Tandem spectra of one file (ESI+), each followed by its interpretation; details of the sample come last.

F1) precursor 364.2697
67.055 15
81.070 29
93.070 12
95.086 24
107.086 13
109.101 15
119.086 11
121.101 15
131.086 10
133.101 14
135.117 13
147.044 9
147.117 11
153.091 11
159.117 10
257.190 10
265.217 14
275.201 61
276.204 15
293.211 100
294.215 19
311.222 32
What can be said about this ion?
Ion C18H38NO6+, likely [M+NH4]+ of C18H34O6; structure open. Class: Fatty Acyls. RT = 217 s.
Assigned peaks: 311.222 C18H31O4+ (loss of 2 H2O + NH3) | 293.211 C18H29O3+ (loss of H9NO3) | 275.201 C18H27O2+ (loss of H11NO4) | 265.217 C17H29O2+ (loss of CH9NO4) | 159.117 C12H15+ | 153.091 C9H13O2+ | 147.117 C11H15+ | 147.044 C9H7O2+ | 135.117 C10H15+ | 133.101 C10H13+ | 131.086 C10H11+ | 119.086 C9H11+ | 109.101 C8H13+ | 107.086 C8H11+ | 95.086 C7H11+ | 93.070 C7H9+ | 81.070 C6H9+ | 67.055 C5H7+
Chance of each structure for C18H34O6 [M+NH4]+: Phloionic acid, O=C(O)CCCCCCCC(O)C(O)CCCCCCCC(=O)O: 46% | none of these: 54%

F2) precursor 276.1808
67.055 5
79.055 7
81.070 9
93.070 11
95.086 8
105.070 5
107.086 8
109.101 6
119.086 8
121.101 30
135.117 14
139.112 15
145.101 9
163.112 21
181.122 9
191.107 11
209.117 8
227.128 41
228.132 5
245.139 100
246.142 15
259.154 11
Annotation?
The ion is C13H26NO5+. RT = 217 s.
Assigned peaks: 259.154 C13H23O5+ (loss of NH3) | 245.139 C12H21O5+ (loss of CH5N) | 227.128 C12H19O4+ (loss of CH7NO) | 209.117 C12H17O3+ (loss of CH9NO2) | 191.107 C12H15O2+ (loss of CH11NO3) | 181.122 C11H17O2+ (loss of C2H9NO3) | 163.112 C11H15O+ | 145.101 C11H13+ | 139.112 C9H15O+ | 135.117 C10H15+ | 119.086 C9H11+ | 109.101 C8H13+ | 107.086 C8H11+ | 105.070 C8H9+ | 95.086 C7H11+ | 93.070 C7H9+ | 81.070 C6H9+ | 79.055 C6H7+ | 67.055 C5H7+

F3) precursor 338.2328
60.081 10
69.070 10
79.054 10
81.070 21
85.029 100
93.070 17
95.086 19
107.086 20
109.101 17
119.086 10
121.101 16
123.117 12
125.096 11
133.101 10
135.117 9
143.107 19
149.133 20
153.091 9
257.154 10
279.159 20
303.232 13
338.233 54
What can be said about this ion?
[M+H]+ of CAR 12:3, C19H31NO4 (rule-based lipid annotation). RT = 216 s.
Assigned peaks: 338.233 C19H32NO4+ (precursor) | 279.159 C16H23O4+ (loss of C3H9N) | 257.154 C17H21O2+ (loss of C2H11NO2) | 153.091 C9H13O2+ | 149.133 C11H17+ | 143.107 C8H15O2+ | 135.117 C10H15+ | 133.101 C10H13+ | 125.096 C8H13O+ | 123.117 C9H15+ | 119.086 C9H11+ | 109.101 C8H13+ | 107.086 C8H11+ | 95.086 C7H11+ | 93.070 C7H9+ | 85.029 C4H5O2+ | 81.070 C6H9+ | 79.054 C6H7+ | 69.070 C5H9+ | 60.081 C3H10N+

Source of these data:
Organism or sample type: Mus musculus
MS platform: Q Exactive
Sample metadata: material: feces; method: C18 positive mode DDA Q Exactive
Study: Maternal Infant Mouse Antibiotics
